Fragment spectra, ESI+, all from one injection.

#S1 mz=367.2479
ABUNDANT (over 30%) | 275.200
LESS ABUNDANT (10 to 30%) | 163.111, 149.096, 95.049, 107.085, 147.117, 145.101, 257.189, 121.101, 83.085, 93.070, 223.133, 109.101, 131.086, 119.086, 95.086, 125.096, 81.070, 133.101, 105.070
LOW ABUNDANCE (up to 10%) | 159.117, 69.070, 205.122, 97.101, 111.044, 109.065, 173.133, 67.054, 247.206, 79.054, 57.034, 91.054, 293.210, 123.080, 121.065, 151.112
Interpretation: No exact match. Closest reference: FA 18:2;O3 ([M+H-H2O]+ 311.2217), shifted by +56.0262 (+C3H4O). That gives C21H35O5+. The formula is firmer than the structure. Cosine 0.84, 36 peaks. Observed at 7.8 min.
Assigned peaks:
  67.054 C5H7+
  69.070 C5H9+
  79.054 C6H7+
  81.070 C6H9+
  83.085 C6H11+
  91.054 C7H7+
  93.070 C7H9+
  95.049 C6H7O+
  95.086 C7H11+
  97.101 C7H13+
  105.070 C8H9+
  107.085 C8H11+
  109.065 C7H9O+
  109.101 C8H13+
  119.086 C9H11+
  121.101 C9H13+
  123.080 C8H11O+
  125.096 C8H13O+
  131.086 C10H11+
  133.101 C10H13+
  145.101 C11H13+
  147.117 C11H15+
  149.096 C10H13O+
  151.112 C10H15O+
  159.117 C12H15+
  163.111 C11H15O+
  173.133 C13H17+
  205.122 C13H17O2+
  275.200 C18H27O2+ loss of C3H8O3

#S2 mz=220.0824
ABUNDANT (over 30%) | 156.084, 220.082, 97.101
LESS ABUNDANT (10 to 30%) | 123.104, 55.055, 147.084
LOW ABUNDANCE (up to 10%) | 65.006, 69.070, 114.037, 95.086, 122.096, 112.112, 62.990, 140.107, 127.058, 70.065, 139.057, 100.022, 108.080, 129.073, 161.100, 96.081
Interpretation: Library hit: 7-Methylsulfinylheptyl isothiocyanate; C9H17NOS2; [M+H]+; CS(=O)CCCCCCCN=C=S. (Organosulfur compounds / Sulfoxides). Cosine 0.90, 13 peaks. Observed at 7.9 min.
Assigned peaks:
  55.055 C4H7+
  65.006 CH5OS+
  69.070 C5H9+
  95.086 C7H11+
  97.101 C7H13+
  100.022 C4H6NS+ (piece *CCCN=C=S)
  108.080 C7H10N+
  112.112 C7H14N+
  114.037 C5H8NS+ (piece *CCCCN=C=S)
  122.096 C8H12N+ loss of CH6OS2
  147.084 C7H15OS+ (piece *CCCCCCS(C)=O)
  156.084 C8H14NS+ (piece *CCCCCCCN=C=S)
  220.082 precursor

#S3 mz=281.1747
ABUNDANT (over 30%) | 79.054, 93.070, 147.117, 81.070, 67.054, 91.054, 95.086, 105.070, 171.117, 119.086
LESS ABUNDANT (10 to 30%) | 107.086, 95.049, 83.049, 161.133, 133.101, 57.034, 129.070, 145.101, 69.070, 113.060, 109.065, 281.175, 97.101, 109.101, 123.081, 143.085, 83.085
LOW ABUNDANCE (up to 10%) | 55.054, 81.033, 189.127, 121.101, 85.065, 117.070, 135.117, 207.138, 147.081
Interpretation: The ion is C16H25O4+. Estimated probability 1.00. Observed at 7.9 min.
Assigned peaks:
  55.054 C4H7+
  57.034 C3H5O+
  67.054 C5H7+
  69.070 C5H9+
  79.054 C6H7+
  81.033 C5H5O+
  81.070 C6H9+
  83.049 C5H7O+
  83.085 C6H11+
  85.065 C5H9O+
  91.054 C7H7+
  93.070 C7H9+
  95.049 C6H7O+
  95.086 C7H11+
  97.101 C7H13+
  105.070 C8H9+
  107.086 C8H11+
  109.065 C7H9O+
  109.101 C8H13+
  113.060 C6H9O2+
  117.070 C9H9+
  119.086 C9H11+
  121.101 C9H13+
  123.081 C8H11O+
  129.070 C10H9+
  133.101 C10H13+
  135.117 C10H15+
  143.085 C11H11+
  145.101 C11H13+
  147.081 C10H11O+
  147.117 C11H15+
  161.133 C12H17+
  171.117 C13H15+
  189.127 C13H17O+ loss of C3H8O3
  207.138 C13H19O2+ loss of C3H6O2
  281.175 precursor

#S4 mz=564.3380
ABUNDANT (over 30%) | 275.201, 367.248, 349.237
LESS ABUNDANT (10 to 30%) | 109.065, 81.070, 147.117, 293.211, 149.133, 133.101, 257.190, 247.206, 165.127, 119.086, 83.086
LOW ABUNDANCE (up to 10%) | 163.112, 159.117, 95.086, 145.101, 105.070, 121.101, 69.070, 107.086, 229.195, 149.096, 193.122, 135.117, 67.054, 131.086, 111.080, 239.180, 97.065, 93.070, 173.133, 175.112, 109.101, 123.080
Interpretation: C27H50NO11+; most likely C27H46O11 as [M+NH4]+. No structure assigned. Estimated probability 0.98. Observed at 7.9 min.
Assigned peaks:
  67.054 C5H7+
  69.070 C5H9+
  81.070 C6H9+
  83.086 C6H11+
  93.070 C7H9+
  95.086 C7H11+
  97.065 C6H9O+
  105.070 C8H9+
  107.086 C8H11+
  109.065 C7H9O+
  109.101 C8H13+
  111.080 C7H11O+
  119.086 C9H11+
  121.101 C9H13+
  123.080 C8H11O+
  131.086 C10H11+
  133.101 C10H13+
  135.117 C10H15+
  145.101 C11H13+
  147.117 C11H15+
  149.096 C10H13O+
  149.133 C11H17+
  159.117 C12H15+
  163.112 C11H15O+
  165.127 C11H17O+
  173.133 C13H17+
  175.112 C12H15O+
  193.122 C12H17O2+
  229.195 C17H25+
  239.180 C18H23+
  247.206 C17H27O+
  257.190 C18H25O+
  275.201 C18H27O2+
  293.211 C18H29O3+
  367.248 C21H35O5+

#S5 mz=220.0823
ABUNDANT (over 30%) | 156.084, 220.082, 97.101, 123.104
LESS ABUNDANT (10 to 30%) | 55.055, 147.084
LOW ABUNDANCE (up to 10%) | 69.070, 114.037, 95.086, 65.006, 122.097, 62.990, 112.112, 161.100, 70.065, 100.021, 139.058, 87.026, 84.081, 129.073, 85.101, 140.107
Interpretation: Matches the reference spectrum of 7-Methylsulfinylheptyl isothiocyanate. Formula C9H17NOS2, ion [M+H]+, structure O=S(C)CCCCCCCN=C=S. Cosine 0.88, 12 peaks. Observed at 7.9 min.
Assigned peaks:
  55.055 C4H7+
  65.006 CH5OS+
  69.070 C5H9+
  95.086 C7H11+
  97.101 C7H13+
  100.021 C4H6NS+ (piece *CCCN=C=S)
  112.112 C7H14N+
  114.037 C5H8NS+ (piece *CCCCN=C=S)
  122.097 C8H12N+ loss of CH6OS2
  147.084 C7H15OS+ (piece *CCCCCCS(C)=O)
  156.084 C8H14NS+ (piece *CCCCCCCN=C=S)
  220.082 precursor

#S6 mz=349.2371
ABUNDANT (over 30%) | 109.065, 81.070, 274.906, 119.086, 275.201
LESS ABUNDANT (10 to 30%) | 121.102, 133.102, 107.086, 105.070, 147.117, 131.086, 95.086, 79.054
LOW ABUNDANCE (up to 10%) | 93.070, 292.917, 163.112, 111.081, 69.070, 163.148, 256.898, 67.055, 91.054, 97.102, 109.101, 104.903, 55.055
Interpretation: The ion is C21H33O4+. Estimated probability 1.00. Observed at 7.9 min.
Assigned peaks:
  55.055 C4H7+
  67.055 C5H7+
  69.070 C5H9+
  79.054 C6H7+
  81.070 C6H9+
  91.054 C7H7+
  93.070 C7H9+
  95.086 C7H11+
  105.070 C8H9+
  107.086 C8H11+
  109.065 C7H9O+
  109.101 C8H13+
  111.081 C7H11O+
  119.086 C9H11+
  121.102 C9H13+
  131.086 C10H11+
  133.102 C10H13+
  147.117 C11H15+
  163.112 C11H15O+
  163.148 C12H19+
  275.201 C18H27O2+ loss of C3H6O2

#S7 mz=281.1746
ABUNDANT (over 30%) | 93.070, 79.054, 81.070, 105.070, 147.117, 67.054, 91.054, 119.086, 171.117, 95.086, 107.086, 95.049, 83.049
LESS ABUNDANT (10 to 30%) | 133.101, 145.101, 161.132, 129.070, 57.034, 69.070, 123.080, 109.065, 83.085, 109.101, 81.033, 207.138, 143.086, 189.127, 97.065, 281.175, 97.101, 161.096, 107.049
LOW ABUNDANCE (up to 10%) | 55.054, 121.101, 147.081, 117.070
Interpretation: The ion is C16H25O4+. Estimated probability 1.00. Observed at 8.0 min.
Assigned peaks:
  55.054 C4H7+
  57.034 C3H5O+
  67.054 C5H7+
  69.070 C5H9+
  79.054 C6H7+
  81.033 C5H5O+
  81.070 C6H9+
  83.049 C5H7O+
  83.085 C6H11+
  91.054 C7H7+
  93.070 C7H9+
  95.049 C6H7O+
  95.086 C7H11+
  97.065 C6H9O+
  97.101 C7H13+
  105.070 C8H9+
  107.049 C7H7O+
  107.086 C8H11+
  109.065 C7H9O+
  109.101 C8H13+
  117.070 C9H9+
  119.086 C9H11+
  121.101 C9H13+
  123.080 C8H11O+
  129.070 C10H9+
  133.101 C10H13+
  143.086 C11H11+
  145.101 C11H13+
  147.081 C10H11O+
  147.117 C11H15+
  161.096 C11H13O+
  161.132 C12H17+
  171.117 C13H15+
  189.127 C13H17O+ loss of C3H8O3
  207.138 C13H19O2+ loss of C3H6O2
  281.175 precursor

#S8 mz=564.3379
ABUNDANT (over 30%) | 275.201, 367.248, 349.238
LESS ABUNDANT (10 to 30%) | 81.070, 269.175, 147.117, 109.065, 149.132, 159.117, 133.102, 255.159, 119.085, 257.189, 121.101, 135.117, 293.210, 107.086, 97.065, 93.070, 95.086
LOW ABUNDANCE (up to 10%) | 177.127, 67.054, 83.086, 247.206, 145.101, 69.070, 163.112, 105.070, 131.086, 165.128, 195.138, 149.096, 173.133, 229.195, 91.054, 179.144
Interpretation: C27H50NO11+; most likely C27H46O11 as [M+NH4]+. No structure assigned. Estimated probability 0.98. Observed at 8.0 min.
Assigned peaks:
  67.054 C5H7+
  69.070 C5H9+
  81.070 C6H9+
  83.086 C6H11+
  91.054 C7H7+
  93.070 C7H9+
  95.086 C7H11+
  97.065 C6H9O+
  105.070 C8H9+
  107.086 C8H11+
  109.065 C7H9O+
  119.085 C9H11+
  121.101 C9H13+
  131.086 C10H11+
  133.102 C10H13+
  135.117 C10H15+
  145.101 C11H13+
  147.117 C11H15+
  149.096 C10H13O+
  149.132 C11H17+
  159.117 C12H15+
  163.112 C11H15O+
  165.128 C11H17O+
  173.133 C13H17+
  177.127 C12H17O+
  179.144 C12H19O+
  195.138 C12H19O2+
  229.195 C17H25+
  247.206 C17H27O+
  255.159 C14H23O4+
  257.189 C18H25O+
  269.175 C15H25O4+
  275.201 C18H27O2+
  293.210 C18H29O3+
  367.248 C21H35O5+

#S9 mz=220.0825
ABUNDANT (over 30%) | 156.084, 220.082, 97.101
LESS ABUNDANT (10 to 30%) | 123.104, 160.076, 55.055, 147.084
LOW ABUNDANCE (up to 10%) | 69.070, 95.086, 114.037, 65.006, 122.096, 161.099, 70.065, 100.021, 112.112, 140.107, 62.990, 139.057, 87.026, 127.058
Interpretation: [M+H]+ of C9H17NOS2. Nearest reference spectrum 7-Methylsulfinylheptyl isothiocyanate, C(CCCCN=C=S)CCS(C)=O; the fit is partial, so an isomer is as likely. Compound class: Organosulfur compounds / Sulfoxides. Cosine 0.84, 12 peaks. Observed at 8.0 min.
Assigned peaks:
  55.055 C4H7+
  65.006 CH5OS+
  69.070 C5H9+
  95.086 C7H11+
  97.101 C7H13+
  100.021 C4H6NS+
  112.112 C7H14N+
  114.037 C5H8NS+
  122.096 C8H12N+ loss of CH6OS2
  147.084 C7H15OS+ loss of C2H3NS
  156.084 C8H14NS+ loss of CH4OS
  220.082 precursor

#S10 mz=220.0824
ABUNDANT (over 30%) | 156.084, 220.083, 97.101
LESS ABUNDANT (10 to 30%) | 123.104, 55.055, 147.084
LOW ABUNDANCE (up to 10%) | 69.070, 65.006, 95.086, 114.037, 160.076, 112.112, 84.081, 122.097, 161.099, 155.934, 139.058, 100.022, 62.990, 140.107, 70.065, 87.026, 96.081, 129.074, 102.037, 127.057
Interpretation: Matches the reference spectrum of 7-Methylsulfinylheptyl isothiocyanate. Formula C9H17NOS2, ion [M+H]+, structure CS(=O)CCCCCCCN=C=S. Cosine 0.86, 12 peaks. Observed at 8.0 min.
Assigned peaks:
  55.055 C4H7+
  65.006 CH5OS+
  69.070 C5H9+
  95.086 C7H11+
  97.101 C7H13+
  100.022 C4H6NS+ (piece *CCCN=C=S)
  112.112 C7H14N+
  114.037 C5H8NS+ (piece *CCCCN=C=S)
  122.097 C8H12N+ loss of CH6OS2
  147.084 C7H15OS+ (piece *CCCCCCS(C)=O)
  156.084 C8H14NS+ (piece *CCCCCCCN=C=S)
  220.083 precursor

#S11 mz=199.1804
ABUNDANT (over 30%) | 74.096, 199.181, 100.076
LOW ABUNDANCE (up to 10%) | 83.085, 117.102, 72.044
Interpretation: C11H23N2O+; most likely C11H22N2O as [M+H]+. No structure assigned. Class: Organic carbonic acids and derivatives. Estimated probability 0.96. Observed at 8.0 min.
Structure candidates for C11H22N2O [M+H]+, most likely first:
  3-cyclohexyl-1,1-diethylurea, CCN(CC)C(=O)NC1CCCCC1: 0.20
  none of these: 0.80
Assigned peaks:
  74.096 C4H12N+
  100.076 C5H10NO+ loss of C6H13N
  199.181 precursor

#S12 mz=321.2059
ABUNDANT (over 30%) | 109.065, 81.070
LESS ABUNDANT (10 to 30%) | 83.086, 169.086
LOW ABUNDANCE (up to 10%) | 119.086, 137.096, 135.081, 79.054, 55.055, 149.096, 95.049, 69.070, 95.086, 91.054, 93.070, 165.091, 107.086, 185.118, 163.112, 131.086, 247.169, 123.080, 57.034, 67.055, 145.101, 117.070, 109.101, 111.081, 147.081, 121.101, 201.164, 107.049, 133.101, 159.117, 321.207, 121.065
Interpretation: The ion is C19H29O4+. May be an in-source fragment. Estimated probability 1.00. Observed at 8.1 min.
Assigned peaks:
  55.055 C4H7+
  69.070 C5H9+
  79.054 C6H7+
  81.070 C6H9+
  83.086 C6H11+
  91.054 C7H7+
  93.070 C7H9+
  95.049 C6H7O+
  95.086 C7H11+
  107.086 C8H11+
  109.065 C7H9O+
  119.086 C9H11+
  135.081 C9H11O+
  137.096 C9H13O+
  149.096 C10H13O+
  165.091 C10H13O2+
  169.086 C9H13O3+
  185.118 C10H17O3+
  321.207 precursor

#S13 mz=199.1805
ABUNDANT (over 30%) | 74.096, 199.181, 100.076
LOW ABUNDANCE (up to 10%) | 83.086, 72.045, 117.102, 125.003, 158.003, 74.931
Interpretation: C11H23N2O+; most likely C11H22N2O as [M+H]+. No structure assigned. Class: Organic carbonic acids and derivatives. Estimated probability 0.96. Observed at 8.1 min.
Structure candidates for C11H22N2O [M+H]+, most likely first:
  3-cyclohexyl-1,1-diethylurea, CCN(CC)C(=O)NC1CCCCC1: 0.20
  none of these: 0.80
Assigned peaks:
  74.096 C4H12N+
  100.076 C5H10NO+ loss of C6H13N
  199.181 precursor

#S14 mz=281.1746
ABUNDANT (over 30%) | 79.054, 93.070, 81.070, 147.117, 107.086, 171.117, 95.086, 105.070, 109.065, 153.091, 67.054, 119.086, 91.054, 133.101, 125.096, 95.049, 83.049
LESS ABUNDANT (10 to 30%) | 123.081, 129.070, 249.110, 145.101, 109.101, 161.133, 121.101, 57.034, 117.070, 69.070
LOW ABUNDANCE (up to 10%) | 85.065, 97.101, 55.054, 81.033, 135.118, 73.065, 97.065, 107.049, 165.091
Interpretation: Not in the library, but it fragments like Sterebin A (CC(=O)C=CC1C(C)(O)C(O)C(O)C2C(C)(C)CCCC21C) offset by -30.0470 = -C2H6. That gives C16H24O4 ([M+H]+). The formula is firmer than the structure. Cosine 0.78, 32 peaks. Observed at 8.1 min.
Assigned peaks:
  55.054 C4H7+
  57.034 C3H5O+
  67.054 C5H7+
  69.070 C5H9+
  79.054 C6H7+
  81.033 C5H5O+
  81.070 C6H9+
  83.049 C5H7O+
  85.065 C5H9O+
  91.054 C7H7+
  93.070 C7H9+
  95.049 C6H7O+
  95.086 C7H11+
  97.065 C6H9O+
  97.101 C7H13+
  105.070 C8H9+
  107.049 C7H7O+
  107.086 C8H11+
  109.065 C7H9O+
  109.101 C8H13+
  117.070 C9H9+
  119.086 C9H11+
  121.101 C9H13+
  123.081 C8H11O+
  125.096 C8H13O+
  129.070 C10H9+
  133.101 C10H13+
  135.118 C10H15+
  145.101 C11H13+
  147.117 C11H15+
  171.117 C13H15+

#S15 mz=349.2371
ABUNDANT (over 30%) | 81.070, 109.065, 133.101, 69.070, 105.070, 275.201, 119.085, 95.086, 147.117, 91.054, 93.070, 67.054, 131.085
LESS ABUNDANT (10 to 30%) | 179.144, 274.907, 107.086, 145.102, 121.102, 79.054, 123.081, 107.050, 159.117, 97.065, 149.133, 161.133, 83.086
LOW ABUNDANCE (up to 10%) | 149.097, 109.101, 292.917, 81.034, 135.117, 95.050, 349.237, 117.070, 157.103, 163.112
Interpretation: The ion is C21H33O4+. Estimated probability 1.00. Observed at 8.1 min.
Assigned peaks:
  67.054 C5H7+
  69.070 C5H9+
  79.054 C6H7+
  81.034 C5H5O+
  81.070 C6H9+
  83.086 C6H11+
  91.054 C7H7+
  93.070 C7H9+
  95.050 C6H7O+
  95.086 C7H11+
  97.065 C6H9O+
  105.070 C8H9+
  107.050 C7H7O+
  107.086 C8H11+
  109.065 C7H9O+
  109.101 C8H13+
  117.070 C9H9+
  119.085 C9H11+
  121.102 C9H13+
  123.081 C8H11O+
  131.085 C10H11+
  133.101 C10H13+
  135.117 C10H15+
  145.102 C11H13+
  147.117 C11H15+
  149.097 C10H13O+
  149.133 C11H17+
  159.117 C12H15+
  161.133 C12H17+
  163.112 C11H15O+
  179.144 C12H19O+
  275.201 C18H27O2+ loss of C3H6O2
  349.237 precursor

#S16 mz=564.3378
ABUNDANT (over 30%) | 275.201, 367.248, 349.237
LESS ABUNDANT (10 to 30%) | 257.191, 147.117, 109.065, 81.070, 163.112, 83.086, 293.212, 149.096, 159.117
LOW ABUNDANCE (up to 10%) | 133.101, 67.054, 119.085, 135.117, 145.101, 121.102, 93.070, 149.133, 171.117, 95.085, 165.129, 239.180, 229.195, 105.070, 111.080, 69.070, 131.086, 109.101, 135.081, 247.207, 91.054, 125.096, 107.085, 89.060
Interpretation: C27H50NO11+; most likely C27H46O11 as [M+NH4]+. No structure assigned. Estimated probability 0.98. Observed at 8.1 min.
Assigned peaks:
  67.054 C5H7+
  69.070 C5H9+
  81.070 C6H9+
  83.086 C6H11+
  93.070 C7H9+
  95.085 C7H11+
  105.070 C8H9+
  109.065 C7H9O+
  109.101 C8H13+
  111.080 C7H11O+
  119.085 C9H11+
  121.102 C9H13+
  131.086 C10H11+
  133.101 C10H13+
  135.117 C10H15+
  145.101 C11H13+
  147.117 C11H15+
  149.096 C10H13O+
  149.133 C11H17+
  159.117 C12H15+
  163.112 C11H15O+
  171.117 C13H15+
  229.195 C17H25+
  239.180 C18H23+
  257.191 C18H25O+
  275.201 C18H27O2+
  293.212 C18H29O3+
  367.248 C21H35O5+

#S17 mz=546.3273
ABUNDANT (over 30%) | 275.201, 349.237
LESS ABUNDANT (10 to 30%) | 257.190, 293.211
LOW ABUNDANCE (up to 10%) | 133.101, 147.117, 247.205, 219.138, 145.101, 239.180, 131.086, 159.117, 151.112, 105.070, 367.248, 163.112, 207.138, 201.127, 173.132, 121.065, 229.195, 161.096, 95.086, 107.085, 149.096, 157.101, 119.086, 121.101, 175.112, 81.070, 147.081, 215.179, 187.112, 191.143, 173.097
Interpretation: C27H48NO10+; most likely C27H44O10 as [M+NH4]+. No structure assigned. Class: Fatty Acyls. Estimated probability 0.99. Observed at 8.2 min.
Assigned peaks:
  257.190 C18H25O+
  275.201 C18H27O2+
  293.211 C18H29O3+
  349.237 C21H33O4+

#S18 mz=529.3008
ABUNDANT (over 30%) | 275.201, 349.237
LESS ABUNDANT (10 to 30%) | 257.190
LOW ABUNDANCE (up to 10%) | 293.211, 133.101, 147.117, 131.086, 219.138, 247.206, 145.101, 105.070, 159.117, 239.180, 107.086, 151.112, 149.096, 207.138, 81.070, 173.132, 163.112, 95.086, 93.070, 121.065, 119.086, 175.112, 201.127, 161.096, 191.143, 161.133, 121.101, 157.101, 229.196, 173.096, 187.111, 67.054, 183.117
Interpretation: C27H45O10+; most likely C27H44O10 as [M+H]+. No structure assigned. Class: Fatty Acyls. Estimated probability 0.97. Observed at 8.2 min.
Assigned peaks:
  131.086 C10H11+
  133.101 C10H13+
  147.117 C11H15+
  257.190 C18H25O+
  275.201 C18H27O2+
  293.211 C18H29O3+
  349.237 C21H33O4+

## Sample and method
Organism or sample type: Arabidopsis thaliana
Instrument: Q Exactive
Genotype: tt4-2 mutant expressing kava SPS2
Dataset: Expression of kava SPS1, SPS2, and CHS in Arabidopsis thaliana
Keywords: kava, Piper methysticum
MassIVE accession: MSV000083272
